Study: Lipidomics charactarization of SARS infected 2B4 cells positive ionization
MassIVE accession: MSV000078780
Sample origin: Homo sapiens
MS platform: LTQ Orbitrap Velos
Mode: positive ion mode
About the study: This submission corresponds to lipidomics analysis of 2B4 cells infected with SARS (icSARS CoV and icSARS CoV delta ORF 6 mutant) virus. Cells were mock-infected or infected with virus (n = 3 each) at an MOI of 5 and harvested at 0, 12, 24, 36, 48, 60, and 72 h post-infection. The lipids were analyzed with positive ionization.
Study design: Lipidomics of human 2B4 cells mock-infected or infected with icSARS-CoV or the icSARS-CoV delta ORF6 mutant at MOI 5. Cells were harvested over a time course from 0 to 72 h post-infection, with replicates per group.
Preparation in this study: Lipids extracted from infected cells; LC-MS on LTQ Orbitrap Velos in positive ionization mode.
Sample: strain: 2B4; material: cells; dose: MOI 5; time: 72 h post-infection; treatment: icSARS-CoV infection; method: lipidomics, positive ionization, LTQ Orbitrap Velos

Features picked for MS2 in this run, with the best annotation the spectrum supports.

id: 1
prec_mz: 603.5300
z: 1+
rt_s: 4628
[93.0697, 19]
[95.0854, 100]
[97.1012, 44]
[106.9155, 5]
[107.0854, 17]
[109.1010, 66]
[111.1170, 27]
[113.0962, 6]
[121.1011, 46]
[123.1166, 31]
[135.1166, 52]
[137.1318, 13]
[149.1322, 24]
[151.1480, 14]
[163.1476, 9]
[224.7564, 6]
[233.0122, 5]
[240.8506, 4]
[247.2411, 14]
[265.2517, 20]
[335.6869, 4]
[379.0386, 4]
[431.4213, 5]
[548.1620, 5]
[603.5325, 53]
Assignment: C39H71O4+; most likely C39H72O5 as [M+H-H2O]+. No structure assigned. Likely class: Glycerolipids.
Peak assignments: m/z 93.0697 C7H9+; m/z 95.0854 C7H11+; m/z 97.1012 C7H13+; m/z 107.0854 C8H11+; m/z 109.1010 C8H13+; m/z 111.1170 C8H15+; m/z 113.0962 C7H13O+; m/z 121.1011 C9H13+; m/z 123.1166 C9H15+; m/z 135.1166 C10H15+; m/z 137.1318 C10H17+; m/z 149.1322 C11H17+; m/z 151.1480 C11H19+; m/z 163.1476 C12H19+; m/z 247.2411 C18H31+; m/z 265.2517 C18H33O+; m/z 603.5325 C39H71O4+ precursor

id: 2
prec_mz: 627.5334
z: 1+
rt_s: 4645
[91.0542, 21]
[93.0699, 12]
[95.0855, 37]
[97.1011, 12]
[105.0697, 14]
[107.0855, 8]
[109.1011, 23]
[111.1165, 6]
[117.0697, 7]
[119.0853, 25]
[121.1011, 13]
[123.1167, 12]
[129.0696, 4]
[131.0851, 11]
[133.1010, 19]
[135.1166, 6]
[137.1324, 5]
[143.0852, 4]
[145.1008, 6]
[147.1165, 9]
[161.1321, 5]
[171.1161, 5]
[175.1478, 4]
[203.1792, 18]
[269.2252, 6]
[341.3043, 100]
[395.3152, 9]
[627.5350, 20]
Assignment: C41H71O4+; most likely C41H72O5 as [M+H-H2O]+. No structure assigned. Likely class: Glycerolipids.
Peak assignments: m/z 91.0542 C7H7+; m/z 93.0699 C7H9+; m/z 95.0855 C7H11+; m/z 97.1011 C7H13+; m/z 105.0697 C8H9+; m/z 107.0855 C8H11+; m/z 109.1011 C8H13+; m/z 111.1165 C8H15+; m/z 117.0697 C9H9+; m/z 119.0853 C9H11+; m/z 121.1011 C9H13+; m/z 123.1167 C9H15+; m/z 131.0851 C10H11+; m/z 133.1010 C10H13+; m/z 135.1166 C10H15+; m/z 137.1324 C10H17+; m/z 145.1008 C11H13+; m/z 147.1165 C11H15+; m/z 161.1321 C12H17+; m/z 171.1161 C13H15+; m/z 203.1792 C15H23+; m/z 269.2252 C20H29+; m/z 341.3043 C21H41O3+; m/z 395.3152 C24H43O4+; m/z 627.5350 C41H71O4+ precursor

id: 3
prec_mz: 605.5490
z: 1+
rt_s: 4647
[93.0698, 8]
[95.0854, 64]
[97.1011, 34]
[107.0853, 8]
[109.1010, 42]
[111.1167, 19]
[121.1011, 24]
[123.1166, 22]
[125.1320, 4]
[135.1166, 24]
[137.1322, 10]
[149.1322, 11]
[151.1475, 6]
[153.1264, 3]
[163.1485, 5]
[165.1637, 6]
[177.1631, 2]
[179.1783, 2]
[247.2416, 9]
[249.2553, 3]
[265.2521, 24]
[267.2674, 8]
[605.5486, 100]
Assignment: Ion formula C39H73O4+; adduct and structure open. Likely class: Glycerolipids.
Peak assignments: m/z 93.0698 C7H9+; m/z 95.0854 C7H11+; m/z 97.1011 C7H13+; m/z 107.0853 C8H11+; m/z 109.1010 C8H13+; m/z 111.1167 C8H15+; m/z 121.1011 C9H13+; m/z 123.1166 C9H15+; m/z 125.1320 C9H17+; m/z 135.1166 C10H15+; m/z 137.1322 C10H17+; m/z 149.1322 C11H17+; m/z 151.1475 C11H19+; m/z 153.1264 C10H17O+; m/z 163.1485 C12H19+; m/z 165.1637 C12H21+; m/z 247.2416 C18H31+; m/z 265.2521 C18H33O+; m/z 267.2674 C18H35O+; m/z 605.5486 C39H73O4+ precursor

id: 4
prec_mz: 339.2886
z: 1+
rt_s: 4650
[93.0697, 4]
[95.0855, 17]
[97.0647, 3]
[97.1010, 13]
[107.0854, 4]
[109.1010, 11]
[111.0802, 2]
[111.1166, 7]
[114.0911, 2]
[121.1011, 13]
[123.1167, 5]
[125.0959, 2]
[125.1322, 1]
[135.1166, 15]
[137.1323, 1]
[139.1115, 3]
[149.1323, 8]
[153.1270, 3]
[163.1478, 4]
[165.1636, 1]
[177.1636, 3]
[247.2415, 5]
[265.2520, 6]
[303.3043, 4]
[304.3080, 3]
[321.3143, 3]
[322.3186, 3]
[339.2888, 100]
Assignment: Ion formula C21H39O3+; adduct and structure open.
Peak assignments: m/z 93.0697 C7H9+; m/z 95.0855 C7H11+; m/z 97.0647 C6H9O+; m/z 97.1010 C7H13+; m/z 107.0854 C8H11+; m/z 109.1010 C8H13+; m/z 111.0802 C7H11O+; m/z 111.1166 C8H15+; m/z 121.1011 C9H13+; m/z 123.1167 C9H15+; m/z 125.0959 C8H13O+; m/z 125.1322 C9H17+; m/z 135.1166 C10H15+; m/z 137.1323 C10H17+; m/z 139.1115 C9H15O+; m/z 149.1323 C11H17+ (C10H22O3 lost); m/z 153.1270 C10H17O+ (C11H22O2 lost); m/z 163.1478 C12H19+ (C9H20O3 lost); m/z 165.1636 C12H21+ (C9H18O3 lost); m/z 177.1636 C13H21+ (C8H18O3 lost); m/z 247.2415 C18H31+ (C3H8O3 lost); m/z 265.2520 C18H33O+ (C3H6O2 lost); m/z 339.2888 C21H39O3+ precursor

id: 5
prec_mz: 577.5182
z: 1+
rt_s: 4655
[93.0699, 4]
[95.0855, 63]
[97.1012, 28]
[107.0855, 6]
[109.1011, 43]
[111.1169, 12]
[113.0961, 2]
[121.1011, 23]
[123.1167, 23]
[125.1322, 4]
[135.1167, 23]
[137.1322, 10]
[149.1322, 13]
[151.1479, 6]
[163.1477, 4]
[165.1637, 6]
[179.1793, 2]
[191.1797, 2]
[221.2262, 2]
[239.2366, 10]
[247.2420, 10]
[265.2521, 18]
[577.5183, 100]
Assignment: Ion formula C37H69O4+; adduct and structure open.
Peak assignments: m/z 93.0699 C7H9+; m/z 95.0855 C7H11+; m/z 97.1012 C7H13+; m/z 107.0855 C8H11+; m/z 109.1011 C8H13+; m/z 111.1169 C8H15+; m/z 121.1011 C9H13+; m/z 123.1167 C9H15+; m/z 125.1322 C9H17+; m/z 135.1167 C10H15+; m/z 137.1322 C10H17+; m/z 149.1322 C11H17+; m/z 151.1479 C11H19+; m/z 163.1477 C12H19+; m/z 165.1637 C12H21+; m/z 239.2366 C16H31O+; m/z 247.2420 C18H31+; m/z 265.2521 C18H33O+; m/z 577.5183 C37H69O4+ precursor

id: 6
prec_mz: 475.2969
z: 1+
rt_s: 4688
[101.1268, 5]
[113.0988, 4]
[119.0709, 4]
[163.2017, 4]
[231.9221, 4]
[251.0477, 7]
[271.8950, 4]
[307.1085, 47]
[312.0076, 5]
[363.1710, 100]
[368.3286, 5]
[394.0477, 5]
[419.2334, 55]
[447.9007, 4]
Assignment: C28H44O4P+; most likely C28H43O4P as [M+H]+. No structure assigned. Likely class: Organic phosphoric acids and derivatives.
Peak assignments: m/z 307.1085 C16H20O4P+ (C12H24 lost); m/z 363.1710 C20H28O4P+ (C8H16 lost); m/z 419.2334 C24H36O4P+ (C4H8 lost)
Structure candidates for C28H43O4P [M+H]+, most likely first: bis(2,4-ditert-butylphenyl) hydrogen phosphate, CC(C)(C)c1ccc(OP(=O)(O)Oc2ccc(C(C)(C)C)cc2C(C)(C)C)c(C(C)(C)C)c1 35%; not listed 65%

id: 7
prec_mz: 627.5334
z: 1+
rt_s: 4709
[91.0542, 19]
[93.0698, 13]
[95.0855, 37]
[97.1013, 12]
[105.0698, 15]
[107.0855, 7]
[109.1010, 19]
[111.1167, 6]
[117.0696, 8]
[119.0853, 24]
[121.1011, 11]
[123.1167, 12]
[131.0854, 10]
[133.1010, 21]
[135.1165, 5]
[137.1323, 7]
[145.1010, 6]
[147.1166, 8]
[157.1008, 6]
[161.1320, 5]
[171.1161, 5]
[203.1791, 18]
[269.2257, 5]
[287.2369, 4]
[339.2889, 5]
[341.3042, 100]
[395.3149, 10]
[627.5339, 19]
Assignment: C41H71O4+; most likely C41H72O5 as [M+H-H2O]+. No structure assigned. Likely class: Glycerolipids.
Peak assignments: m/z 91.0542 C7H7+; m/z 93.0698 C7H9+; m/z 95.0855 C7H11+; m/z 97.1013 C7H13+; m/z 105.0698 C8H9+; m/z 107.0855 C8H11+; m/z 109.1010 C8H13+; m/z 111.1167 C8H15+; m/z 117.0696 C9H9+; m/z 119.0853 C9H11+; m/z 121.1011 C9H13+; m/z 123.1167 C9H15+; m/z 131.0854 C10H11+; m/z 133.1010 C10H13+; m/z 135.1165 C10H15+; m/z 137.1323 C10H17+; m/z 145.1010 C11H13+; m/z 147.1166 C11H15+; m/z 157.1008 C12H13+; m/z 161.1320 C12H17+; m/z 171.1161 C13H15+; m/z 203.1791 C15H23+; m/z 269.2257 C20H29+; m/z 339.2889 C21H39O3+; m/z 341.3042 C21H41O3+; m/z 395.3149 C24H43O4+; m/z 627.5339 C41H71O4+ precursor

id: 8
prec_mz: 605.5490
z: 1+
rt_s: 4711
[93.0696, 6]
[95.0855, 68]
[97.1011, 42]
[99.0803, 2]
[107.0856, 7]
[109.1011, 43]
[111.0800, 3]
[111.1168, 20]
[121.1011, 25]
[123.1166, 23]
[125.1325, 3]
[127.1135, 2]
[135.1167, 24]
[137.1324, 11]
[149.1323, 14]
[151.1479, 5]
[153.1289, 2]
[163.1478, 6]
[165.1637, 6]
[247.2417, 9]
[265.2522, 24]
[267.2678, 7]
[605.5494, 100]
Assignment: C39H73O4+; most likely C39H74O5 as [M+H-H2O]+. No structure assigned. Likely class: Glycerolipids.
Peak assignments: m/z 93.0696 C7H9+; m/z 95.0855 C7H11+; m/z 97.1011 C7H13+; m/z 107.0856 C8H11+; m/z 109.1011 C8H13+; m/z 111.0800 C7H11O+; m/z 111.1168 C8H15+; m/z 121.1011 C9H13+; m/z 123.1166 C9H15+; m/z 125.1325 C9H17+; m/z 135.1167 C10H15+; m/z 137.1324 C10H17+; m/z 149.1323 C11H17+; m/z 151.1479 C11H19+; m/z 163.1478 C12H19+; m/z 165.1637 C12H21+; m/z 247.2417 C18H31+; m/z 265.2522 C18H33O+; m/z 267.2678 C18H35O+; m/z 605.5494 C39H73O4+ precursor

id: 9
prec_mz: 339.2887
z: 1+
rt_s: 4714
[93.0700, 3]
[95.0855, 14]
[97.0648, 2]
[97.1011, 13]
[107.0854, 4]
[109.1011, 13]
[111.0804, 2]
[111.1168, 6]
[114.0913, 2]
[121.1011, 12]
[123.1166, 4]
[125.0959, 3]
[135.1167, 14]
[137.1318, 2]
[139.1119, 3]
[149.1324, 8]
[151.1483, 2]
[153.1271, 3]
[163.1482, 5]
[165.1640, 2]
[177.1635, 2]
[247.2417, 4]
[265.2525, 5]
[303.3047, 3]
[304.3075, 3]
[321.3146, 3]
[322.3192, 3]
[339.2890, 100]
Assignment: Ion formula C21H39O3+; adduct and structure open.
Peak assignments: m/z 93.0700 C7H9+; m/z 95.0855 C7H11+; m/z 97.0648 C6H9O+; m/z 97.1011 C7H13+; m/z 107.0854 C8H11+; m/z 109.1011 C8H13+; m/z 111.0804 C7H11O+; m/z 111.1168 C8H15+; m/z 121.1011 C9H13+; m/z 123.1166 C9H15+; m/z 125.0959 C8H13O+; m/z 135.1167 C10H15+; m/z 137.1318 C10H17+; m/z 139.1119 C9H15O+; m/z 149.1324 C11H17+ (C10H22O3 lost); m/z 151.1483 C11H19+ (C10H20O3 lost); m/z 153.1271 C10H17O+ (C11H22O2 lost); m/z 163.1482 C12H19+ (C9H20O3 lost); m/z 165.1640 C12H21+ (C9H18O3 lost); m/z 177.1635 C13H21+ (C8H18O3 lost); m/z 247.2417 C18H31+ (C3H8O3 lost); m/z 265.2525 C18H33O+ (C3H6O2 lost); m/z 339.2890 C21H39O3+ precursor

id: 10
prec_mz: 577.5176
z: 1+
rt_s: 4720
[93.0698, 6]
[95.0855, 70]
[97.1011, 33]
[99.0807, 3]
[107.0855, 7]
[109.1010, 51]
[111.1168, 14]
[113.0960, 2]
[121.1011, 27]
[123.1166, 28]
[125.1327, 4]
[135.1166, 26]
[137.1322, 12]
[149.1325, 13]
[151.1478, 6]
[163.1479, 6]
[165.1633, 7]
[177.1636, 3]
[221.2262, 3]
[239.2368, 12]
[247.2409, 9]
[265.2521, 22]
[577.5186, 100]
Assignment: Ion formula C37H69O4+; adduct and structure open. Likely class: Glycerolipids.
Peak assignments: m/z 93.0698 C7H9+; m/z 95.0855 C7H11+; m/z 97.1011 C7H13+; m/z 107.0855 C8H11+; m/z 109.1010 C8H13+; m/z 111.1168 C8H15+; m/z 121.1011 C9H13+; m/z 123.1166 C9H15+; m/z 125.1327 C9H17+; m/z 135.1166 C10H15+; m/z 137.1322 C10H17+; m/z 149.1325 C11H17+; m/z 151.1478 C11H19+; m/z 163.1479 C12H19+; m/z 165.1633 C12H21+; m/z 177.1636 C13H21+; m/z 221.2262 C16H29+; m/z 239.2368 C16H31O+; m/z 247.2409 C18H31+; m/z 265.2521 C18H33O+; m/z 577.5186 C37H69O4+ precursor

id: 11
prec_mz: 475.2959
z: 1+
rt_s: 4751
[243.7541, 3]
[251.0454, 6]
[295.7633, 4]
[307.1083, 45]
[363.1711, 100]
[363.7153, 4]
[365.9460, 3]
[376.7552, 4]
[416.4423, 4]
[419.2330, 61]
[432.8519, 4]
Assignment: C28H44O4P+; most likely C28H43O4P as [M+H]+. No structure assigned. Likely class: Organic phosphoric acids and derivatives.
Peak assignments: m/z 307.1083 C16H20O4P+ (C12H24 lost); m/z 363.1711 C20H28O4P+ (C8H16 lost); m/z 419.2330 C24H36O4P+ (C4H8 lost)
Structure candidates for C28H43O4P [M+H]+, most likely first: bis(2,4-ditert-butylphenyl) hydrogen phosphate, CC(C)(C)c1ccc(OP(=O)(O)Oc2ccc(C(C)(C)C)cc2C(C)(C)C)c(C(C)(C)C)c1 35%; not listed 65%

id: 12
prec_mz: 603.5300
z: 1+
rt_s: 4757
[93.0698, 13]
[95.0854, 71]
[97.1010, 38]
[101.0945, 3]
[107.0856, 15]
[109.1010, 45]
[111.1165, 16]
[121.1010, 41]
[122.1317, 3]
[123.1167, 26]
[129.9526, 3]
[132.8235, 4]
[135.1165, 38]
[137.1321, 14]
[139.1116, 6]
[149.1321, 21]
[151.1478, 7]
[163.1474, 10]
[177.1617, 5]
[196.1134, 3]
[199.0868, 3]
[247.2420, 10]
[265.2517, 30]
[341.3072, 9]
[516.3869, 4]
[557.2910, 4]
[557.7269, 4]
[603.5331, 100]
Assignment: C39H71O4+; most likely C39H72O5 as [M+H-H2O]+. No structure assigned. Likely class: Glycerolipids.
Peak assignments: m/z 93.0698 C7H9+; m/z 95.0854 C7H11+; m/z 97.1010 C7H13+; m/z 107.0856 C8H11+; m/z 109.1010 C8H13+; m/z 111.1165 C8H15+; m/z 121.1010 C9H13+; m/z 123.1167 C9H15+; m/z 135.1165 C10H15+; m/z 137.1321 C10H17+; m/z 139.1116 C9H15O+; m/z 149.1321 C11H17+; m/z 151.1478 C11H19+; m/z 163.1474 C12H19+; m/z 247.2420 C18H31+; m/z 265.2517 C18H33O+; m/z 603.5331 C39H71O4+ precursor

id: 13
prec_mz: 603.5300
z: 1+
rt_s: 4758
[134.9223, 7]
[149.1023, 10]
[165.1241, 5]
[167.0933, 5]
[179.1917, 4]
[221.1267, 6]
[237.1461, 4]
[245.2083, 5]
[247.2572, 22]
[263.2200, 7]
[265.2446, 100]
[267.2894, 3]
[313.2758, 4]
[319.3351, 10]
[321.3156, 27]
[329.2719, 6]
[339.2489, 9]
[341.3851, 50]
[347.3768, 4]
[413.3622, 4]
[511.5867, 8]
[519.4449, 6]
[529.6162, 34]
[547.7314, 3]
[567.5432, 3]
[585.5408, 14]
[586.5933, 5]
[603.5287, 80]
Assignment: Unassigned.

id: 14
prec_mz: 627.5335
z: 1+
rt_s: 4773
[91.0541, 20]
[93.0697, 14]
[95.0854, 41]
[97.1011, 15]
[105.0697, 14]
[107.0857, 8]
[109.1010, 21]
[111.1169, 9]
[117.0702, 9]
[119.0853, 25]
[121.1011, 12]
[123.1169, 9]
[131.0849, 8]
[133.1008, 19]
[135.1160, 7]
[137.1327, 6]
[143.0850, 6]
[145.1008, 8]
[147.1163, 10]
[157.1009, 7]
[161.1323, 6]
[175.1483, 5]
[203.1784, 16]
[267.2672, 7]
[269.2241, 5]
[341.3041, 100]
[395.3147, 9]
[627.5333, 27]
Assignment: C41H71O4+; most likely C41H72O5 as [M+H-H2O]+. No structure assigned. Likely class: Glycerolipids.
Peak assignments: m/z 91.0541 C7H7+; m/z 93.0697 C7H9+; m/z 95.0854 C7H11+; m/z 97.1011 C7H13+; m/z 105.0697 C8H9+; m/z 107.0857 C8H11+; m/z 109.1010 C8H13+; m/z 111.1169 C8H15+; m/z 117.0702 C9H9+; m/z 119.0853 C9H11+; m/z 121.1011 C9H13+; m/z 123.1169 C9H15+; m/z 131.0849 C10H11+; m/z 133.1008 C10H13+; m/z 135.1160 C10H15+; m/z 137.1327 C10H17+; m/z 143.0850 C11H11+; m/z 145.1008 C11H13+; m/z 147.1163 C11H15+; m/z 157.1009 C12H13+; m/z 161.1323 C12H17+; m/z 175.1483 C13H19+; m/z 203.1784 C15H23+; m/z 267.2672 C18H35O+; m/z 341.3041 C21H41O3+; m/z 395.3147 C24H43O4+; m/z 627.5333 C41H71O4+ precursor

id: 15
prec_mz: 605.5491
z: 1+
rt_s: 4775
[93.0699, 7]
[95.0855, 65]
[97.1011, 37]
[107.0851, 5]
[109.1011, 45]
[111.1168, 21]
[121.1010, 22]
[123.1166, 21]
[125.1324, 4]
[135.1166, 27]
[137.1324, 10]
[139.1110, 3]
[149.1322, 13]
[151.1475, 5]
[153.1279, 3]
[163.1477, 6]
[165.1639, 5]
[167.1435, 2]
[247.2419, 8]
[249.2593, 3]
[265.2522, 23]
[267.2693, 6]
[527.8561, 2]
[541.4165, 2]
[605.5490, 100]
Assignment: C39H73O4+; most likely C39H74O5 as [M+H-H2O]+. No structure assigned.
Peak assignments: m/z 93.0699 C7H9+; m/z 95.0855 C7H11+; m/z 97.1011 C7H13+; m/z 107.0851 C8H11+; m/z 109.1011 C8H13+; m/z 111.1168 C8H15+; m/z 121.1010 C9H13+; m/z 123.1166 C9H15+; m/z 125.1324 C9H17+; m/z 135.1166 C10H15+; m/z 137.1324 C10H17+; m/z 139.1110 C9H15O+; m/z 149.1322 C11H17+; m/z 151.1475 C11H19+; m/z 153.1279 C10H17O+; m/z 163.1477 C12H19+; m/z 165.1639 C12H21+; m/z 247.2419 C18H31+; m/z 265.2522 C18H33O+; m/z 605.5490 C39H73O4+ precursor

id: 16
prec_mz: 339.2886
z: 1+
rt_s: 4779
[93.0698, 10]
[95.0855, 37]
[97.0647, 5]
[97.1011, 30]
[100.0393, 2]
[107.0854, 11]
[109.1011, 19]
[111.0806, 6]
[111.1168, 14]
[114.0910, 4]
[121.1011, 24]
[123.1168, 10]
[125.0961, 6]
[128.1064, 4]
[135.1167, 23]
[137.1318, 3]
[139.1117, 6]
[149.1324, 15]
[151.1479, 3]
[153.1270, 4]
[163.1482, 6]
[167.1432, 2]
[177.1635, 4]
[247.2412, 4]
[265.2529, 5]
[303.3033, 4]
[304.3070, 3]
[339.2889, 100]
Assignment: Ion formula C21H39O3+; adduct and structure open.
Peak assignments: m/z 93.0698 C7H9+; m/z 95.0855 C7H11+; m/z 97.0647 C6H9O+; m/z 97.1011 C7H13+; m/z 107.0854 C8H11+; m/z 109.1011 C8H13+; m/z 111.0806 C7H11O+; m/z 111.1168 C8H15+; m/z 121.1011 C9H13+; m/z 123.1168 C9H15+; m/z 125.0961 C8H13O+; m/z 135.1167 C10H15+; m/z 137.1318 C10H17+; m/z 139.1117 C9H15O+; m/z 149.1324 C11H17+ (C10H22O3 lost); m/z 151.1479 C11H19+ (C10H20O3 lost); m/z 153.1270 C10H17O+ (C11H22O2 lost); m/z 163.1482 C12H19+ (C9H20O3 lost); m/z 167.1432 C11H19O+ (C10H20O2 lost); m/z 177.1635 C13H21+ (C8H18O3 lost); m/z 247.2412 C18H31+ (C3H8O3 lost); m/z 265.2529 C18H33O+ (C3H6O2 lost); m/z 339.2889 C21H39O3+ precursor

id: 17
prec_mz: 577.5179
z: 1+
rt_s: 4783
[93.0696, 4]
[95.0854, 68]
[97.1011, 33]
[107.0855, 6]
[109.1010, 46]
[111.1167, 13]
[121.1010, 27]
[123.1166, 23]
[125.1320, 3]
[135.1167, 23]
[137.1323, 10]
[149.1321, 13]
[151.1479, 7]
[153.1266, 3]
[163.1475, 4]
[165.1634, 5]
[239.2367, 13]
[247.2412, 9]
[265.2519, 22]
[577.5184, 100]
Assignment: Ion formula C37H69O4+; adduct and structure open. Likely class: Glycerolipids.
Peak assignments: m/z 93.0696 C7H9+; m/z 95.0854 C7H11+; m/z 97.1011 C7H13+; m/z 107.0855 C8H11+; m/z 109.1010 C8H13+; m/z 111.1167 C8H15+; m/z 121.1010 C9H13+; m/z 123.1166 C9H15+; m/z 125.1320 C9H17+; m/z 135.1167 C10H15+; m/z 137.1323 C10H17+; m/z 149.1321 C11H17+; m/z 151.1479 C11H19+; m/z 163.1475 C12H19+; m/z 165.1634 C12H21+; m/z 239.2367 C16H31O+; m/z 247.2412 C18H31+; m/z 265.2519 C18H33O+; m/z 577.5184 C37H69O4+ precursor

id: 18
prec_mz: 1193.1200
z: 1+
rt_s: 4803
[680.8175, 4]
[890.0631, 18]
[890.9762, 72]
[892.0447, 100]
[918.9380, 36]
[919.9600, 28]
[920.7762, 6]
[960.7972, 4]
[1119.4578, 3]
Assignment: No annotation.

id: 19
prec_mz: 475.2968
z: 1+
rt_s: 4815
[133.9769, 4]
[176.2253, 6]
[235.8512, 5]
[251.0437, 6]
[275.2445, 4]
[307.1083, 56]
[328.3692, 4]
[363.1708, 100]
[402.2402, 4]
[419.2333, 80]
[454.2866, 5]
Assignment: C28H44O4P+; most likely C28H43O4P as [M+H]+. No structure assigned. Likely class: Organic phosphoric acids and derivatives.
Peak assignments: m/z 307.1083 C16H20O4P+ (C12H24 lost); m/z 363.1708 C20H28O4P+ (C8H16 lost); m/z 419.2333 C24H36O4P+ (C4H8 lost)
Structure candidates for C28H43O4P [M+H]+, most likely first: bis(2,4-ditert-butylphenyl) hydrogen phosphate, CC(C)(C)c1ccc(OP(=O)(O)Oc2ccc(C(C)(C)C)cc2C(C)(C)C)c(C(C)(C)C)c1 35%; not listed 65%

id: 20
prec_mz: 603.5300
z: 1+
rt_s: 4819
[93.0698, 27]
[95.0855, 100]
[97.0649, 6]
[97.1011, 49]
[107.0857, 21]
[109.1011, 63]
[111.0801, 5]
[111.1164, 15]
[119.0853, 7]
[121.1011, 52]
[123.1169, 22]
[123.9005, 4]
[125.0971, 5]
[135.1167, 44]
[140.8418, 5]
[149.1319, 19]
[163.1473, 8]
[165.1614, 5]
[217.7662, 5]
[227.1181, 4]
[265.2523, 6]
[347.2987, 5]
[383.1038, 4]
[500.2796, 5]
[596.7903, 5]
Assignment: C39H71O4+; most likely C39H72O5 as [M+H-H2O]+. No structure assigned. Likely class: Glycerolipids.
Peak assignments: m/z 93.0698 C7H9+; m/z 95.0855 C7H11+; m/z 97.0649 C6H9O+; m/z 97.1011 C7H13+; m/z 107.0857 C8H11+; m/z 109.1011 C8H13+; m/z 111.0801 C7H11O+; m/z 111.1164 C8H15+; m/z 119.0853 C9H11+; m/z 121.1011 C9H13+; m/z 123.1169 C9H15+; m/z 135.1167 C10H15+; m/z 149.1319 C11H17+; m/z 163.1473 C12H19+; m/z 265.2523 C18H33O+

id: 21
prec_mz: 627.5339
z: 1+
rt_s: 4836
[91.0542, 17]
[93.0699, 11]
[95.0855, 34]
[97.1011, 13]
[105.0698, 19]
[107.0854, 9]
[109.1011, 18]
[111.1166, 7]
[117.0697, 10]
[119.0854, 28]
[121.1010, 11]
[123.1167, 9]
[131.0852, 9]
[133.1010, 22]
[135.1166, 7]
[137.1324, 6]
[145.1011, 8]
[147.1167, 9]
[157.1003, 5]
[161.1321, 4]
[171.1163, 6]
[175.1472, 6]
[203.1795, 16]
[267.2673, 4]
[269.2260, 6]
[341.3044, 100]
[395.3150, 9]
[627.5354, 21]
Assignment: C41H71O4+; most likely C41H72O5 as [M+H-H2O]+. No structure assigned. Likely class: Glycerolipids.
Peak assignments: m/z 91.0542 C7H7+; m/z 93.0699 C7H9+; m/z 95.0855 C7H11+; m/z 97.1011 C7H13+; m/z 105.0698 C8H9+; m/z 107.0854 C8H11+; m/z 109.1011 C8H13+; m/z 111.1166 C8H15+; m/z 117.0697 C9H9+; m/z 119.0854 C9H11+; m/z 121.1010 C9H13+; m/z 123.1167 C9H15+; m/z 131.0852 C10H11+; m/z 133.1010 C10H13+; m/z 135.1166 C10H15+; m/z 137.1324 C10H17+; m/z 145.1011 C11H13+; m/z 147.1167 C11H15+; m/z 157.1003 C12H13+; m/z 161.1321 C12H17+; m/z 171.1163 C13H15+; m/z 175.1472 C13H19+; m/z 203.1795 C15H23+; m/z 267.2673 C18H35O+; m/z 269.2260 C20H29+; m/z 341.3044 C21H41O3+; m/z 395.3150 C24H43O4+; m/z 627.5354 C41H71O4+ precursor

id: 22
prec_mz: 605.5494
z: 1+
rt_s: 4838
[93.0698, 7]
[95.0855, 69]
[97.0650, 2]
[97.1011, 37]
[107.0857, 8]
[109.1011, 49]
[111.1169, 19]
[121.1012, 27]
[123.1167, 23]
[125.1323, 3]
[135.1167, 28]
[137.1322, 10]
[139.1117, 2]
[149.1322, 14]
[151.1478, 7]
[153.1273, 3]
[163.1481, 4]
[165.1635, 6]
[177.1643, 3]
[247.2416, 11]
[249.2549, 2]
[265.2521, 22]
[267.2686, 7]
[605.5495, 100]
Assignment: C39H73O4+; most likely C39H74O5 as [M+H-H2O]+. No structure assigned. Likely class: Glycerolipids.
Peak assignments: m/z 93.0698 C7H9+; m/z 95.0855 C7H11+; m/z 97.1011 C7H13+; m/z 107.0857 C8H11+; m/z 109.1011 C8H13+; m/z 111.1169 C8H15+; m/z 121.1012 C9H13+; m/z 123.1167 C9H15+; m/z 125.1323 C9H17+; m/z 135.1167 C10H15+; m/z 137.1322 C10H17+; m/z 149.1322 C11H17+; m/z 151.1478 C11H19+; m/z 153.1273 C10H17O+; m/z 163.1481 C12H19+; m/z 165.1635 C12H21+; m/z 177.1643 C13H21+; m/z 247.2416 C18H31+; m/z 265.2521 C18H33O+; m/z 267.2686 C18H35O+; m/z 605.5495 C39H73O4+ precursor
